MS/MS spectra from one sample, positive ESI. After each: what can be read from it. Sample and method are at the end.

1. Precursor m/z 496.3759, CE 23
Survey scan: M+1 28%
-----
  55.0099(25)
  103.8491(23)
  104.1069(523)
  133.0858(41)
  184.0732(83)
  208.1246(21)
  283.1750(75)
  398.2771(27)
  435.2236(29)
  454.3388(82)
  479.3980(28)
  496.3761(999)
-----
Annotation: Main product ions: 184.0732 C5H15NO4P+, 104.1069 C5H14NO+. Likely formula C25H54NO6P ([M+H]+, ion C25H55NO6P+). Estimated probability 0.95. Observed at 5.2 min.
Structure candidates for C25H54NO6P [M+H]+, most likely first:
- 0.10 1-O-Hexadecyl-2-O-methyl-rac-glycero-3-phosphocholine, CCCCCCCCCCCCCCCCOCC(COP(=O)([O-])OCC[N+](C)(C)C)OC
- 0.06 1-O-hexadecyl-2-C-methyl-3-phosphatidylcholine, CCCCCCCCCCCCCCCCOCC(C)(O)COP(=O)([O-])OCC[N+](C)(C)C
- 0.84 other

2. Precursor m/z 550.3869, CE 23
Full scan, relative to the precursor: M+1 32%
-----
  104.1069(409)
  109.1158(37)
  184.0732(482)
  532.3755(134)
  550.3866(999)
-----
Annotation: Fragment formulas: 532.3755 C28H55NO6P+, 184.0732 C5H15NO4P+, 104.1069 C5H14NO+. [M+H]+ of LPC 20:1, C28H56NO7P. Estimated probability 0.93. Observed at 5.3 min.

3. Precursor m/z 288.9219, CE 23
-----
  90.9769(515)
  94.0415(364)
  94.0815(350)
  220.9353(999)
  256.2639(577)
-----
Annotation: Not annotated. Observed at 5.3 min.

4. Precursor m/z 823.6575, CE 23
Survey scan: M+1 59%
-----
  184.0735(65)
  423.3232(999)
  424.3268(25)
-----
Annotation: Composition C54H88NaO4+; not identified further. Estimated probability 0.94. Observed at 5.8 min.

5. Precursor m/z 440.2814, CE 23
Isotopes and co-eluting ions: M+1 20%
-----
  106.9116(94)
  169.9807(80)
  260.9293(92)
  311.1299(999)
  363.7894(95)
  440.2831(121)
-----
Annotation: Unknown. Observed at 3.4 min.

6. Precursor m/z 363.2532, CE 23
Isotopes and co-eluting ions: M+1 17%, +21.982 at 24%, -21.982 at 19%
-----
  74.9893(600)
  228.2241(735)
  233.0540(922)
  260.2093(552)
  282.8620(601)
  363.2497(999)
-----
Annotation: No confident match or formula. Observed at 5.5 min.

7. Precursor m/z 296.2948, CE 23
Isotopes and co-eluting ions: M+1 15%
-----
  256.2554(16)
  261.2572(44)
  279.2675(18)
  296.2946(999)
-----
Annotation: Fragment formulas: 279.2675 C19H35O+, 261.2572 C19H33+. Composition C19H38NO+; not identified further. Estimated probability 0.99. Observed at 5.5 min.

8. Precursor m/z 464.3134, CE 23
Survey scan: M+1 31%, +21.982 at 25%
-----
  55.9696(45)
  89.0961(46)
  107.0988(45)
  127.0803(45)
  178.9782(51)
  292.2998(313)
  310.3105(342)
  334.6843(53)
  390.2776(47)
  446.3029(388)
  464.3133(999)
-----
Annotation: Assigned ions: 446.3029 C23H45NO5P+, 390.2776 C20H41NO4P+, 310.3105 C20H40NO+, 292.2998 C20H38N+, 89.0961 C5H13O+. [M+H]+ of LPE O-18:2, C23H46NO6P. Estimated probability 0.93. Observed at 5.0 min.

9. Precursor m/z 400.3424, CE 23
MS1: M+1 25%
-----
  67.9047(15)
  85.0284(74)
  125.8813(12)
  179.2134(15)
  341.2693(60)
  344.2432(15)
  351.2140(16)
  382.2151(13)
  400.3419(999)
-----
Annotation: Assigned ions: 341.2693 C20H37O4+, 85.0284 C4H5O2+. Composition C23H46NO4+; not identified further. Estimated probability 0.99. Observed at 4.4 min.

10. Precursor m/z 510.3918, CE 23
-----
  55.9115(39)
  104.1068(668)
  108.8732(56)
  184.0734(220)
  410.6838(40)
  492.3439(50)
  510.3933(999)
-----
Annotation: Peaks explained: 184.0734 C5H15NO4P+, 104.1068 C5H14NO+. Composition C26H57NO6P+; not identified further. Estimated probability 0.99. Observed at 5.4 min.

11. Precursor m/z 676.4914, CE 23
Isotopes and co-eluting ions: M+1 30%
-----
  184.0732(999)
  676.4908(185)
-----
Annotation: [M+H]+ of PC 28:1, C36H70NO8P (rule-based lipid annotation). Observed at 6.2 min.

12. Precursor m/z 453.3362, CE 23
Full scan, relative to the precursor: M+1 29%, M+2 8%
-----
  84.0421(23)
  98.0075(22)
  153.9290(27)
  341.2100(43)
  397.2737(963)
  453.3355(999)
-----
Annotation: Peaks explained: 397.2737 C26H37O3+, 341.2100 C22H29O3+. Composition C30H45O3+; not identified further. Estimated probability 0.94. Observed at 5.4 min.

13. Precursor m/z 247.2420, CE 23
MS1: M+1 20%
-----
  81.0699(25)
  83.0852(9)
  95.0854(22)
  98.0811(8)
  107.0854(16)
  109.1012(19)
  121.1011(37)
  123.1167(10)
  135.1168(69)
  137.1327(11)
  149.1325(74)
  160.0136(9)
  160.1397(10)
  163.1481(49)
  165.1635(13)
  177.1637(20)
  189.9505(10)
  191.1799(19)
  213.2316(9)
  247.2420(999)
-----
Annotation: Main product ions: 149.1325 C11H17+, 135.1168 C10H15+. Composition C18H31+; not identified further. Estimated probability 1.00. Observed at 5.2 min.

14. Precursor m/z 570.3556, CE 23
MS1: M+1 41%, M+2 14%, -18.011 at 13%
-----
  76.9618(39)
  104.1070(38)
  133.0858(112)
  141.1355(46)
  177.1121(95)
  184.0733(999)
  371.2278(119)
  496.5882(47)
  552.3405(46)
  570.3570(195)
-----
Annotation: [M+H]+ of LPC 22:5, C30H52NO7P (rule-based lipid annotation). Observed at 4.5 min.

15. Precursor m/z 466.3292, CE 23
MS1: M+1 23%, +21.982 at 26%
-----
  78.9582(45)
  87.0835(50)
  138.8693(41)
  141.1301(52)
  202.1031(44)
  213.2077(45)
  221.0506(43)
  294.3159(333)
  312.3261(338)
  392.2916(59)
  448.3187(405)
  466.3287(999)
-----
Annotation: Main product ions: 448.3187 C23H47NO5P+, 312.3261 C20H42NO+. Likely formula C23H48NO6P ([M+H]+, ion C23H49NO6P+). Estimated probability 0.95. Observed at 5.4 min.

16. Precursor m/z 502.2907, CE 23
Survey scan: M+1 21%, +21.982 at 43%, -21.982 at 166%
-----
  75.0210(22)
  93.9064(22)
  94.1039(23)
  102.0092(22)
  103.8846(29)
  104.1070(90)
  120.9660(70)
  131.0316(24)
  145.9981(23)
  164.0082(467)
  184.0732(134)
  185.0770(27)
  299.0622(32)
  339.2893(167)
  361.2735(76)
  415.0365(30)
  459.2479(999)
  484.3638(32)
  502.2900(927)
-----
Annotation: Composition C23H46NNaO7P+; not identified further. Estimated probability 1.00. Observed at 4.7 min.

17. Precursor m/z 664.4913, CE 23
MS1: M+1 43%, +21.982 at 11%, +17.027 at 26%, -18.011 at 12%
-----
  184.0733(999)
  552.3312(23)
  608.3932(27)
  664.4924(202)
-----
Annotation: phosphatidylcholine; PC 27:0; C35H70NO8P; [M+H]+. Observed at 6.3 min.

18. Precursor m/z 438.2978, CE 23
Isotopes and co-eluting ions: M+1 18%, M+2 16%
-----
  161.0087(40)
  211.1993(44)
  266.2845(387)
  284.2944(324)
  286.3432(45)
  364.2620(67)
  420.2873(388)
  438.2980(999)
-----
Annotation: Assigned ions: 420.2873 C21H43NO5P+, 266.2845 C18H36N+. [M+H]+ of LPE O-16:1, C21H44NO6P. Estimated probability 0.92. Observed at 4.8 min.

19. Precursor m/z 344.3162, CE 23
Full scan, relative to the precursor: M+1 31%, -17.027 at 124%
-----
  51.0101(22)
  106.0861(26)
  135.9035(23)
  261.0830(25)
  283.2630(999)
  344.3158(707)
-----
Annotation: Composition C20H42NO3+; not identified further. Estimated probability 0.94. Observed at 4.9 min.

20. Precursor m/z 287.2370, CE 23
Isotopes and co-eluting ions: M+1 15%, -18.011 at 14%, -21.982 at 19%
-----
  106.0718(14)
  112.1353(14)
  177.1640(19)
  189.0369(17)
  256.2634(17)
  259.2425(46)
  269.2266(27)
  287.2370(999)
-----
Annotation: Fragments: 269.2266 C20H29+, 259.2425 C19H31+, 177.1640 C13H21+. Composition C20H31O+; not identified further. Estimated probability 0.99. Observed at 5.0 min.

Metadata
Organism: Homo sapiens
Acquired on: Thermo Orbitrap Exploris 240
Study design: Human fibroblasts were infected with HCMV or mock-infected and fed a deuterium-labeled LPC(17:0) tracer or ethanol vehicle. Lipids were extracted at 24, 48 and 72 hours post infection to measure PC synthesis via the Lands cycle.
Material: cultured fibroblast cells
Strain: HFF-hTERT fibroblasts
Time: 24 hours post infection
Treatment: HCMV infection (TB40/E-GFP)
This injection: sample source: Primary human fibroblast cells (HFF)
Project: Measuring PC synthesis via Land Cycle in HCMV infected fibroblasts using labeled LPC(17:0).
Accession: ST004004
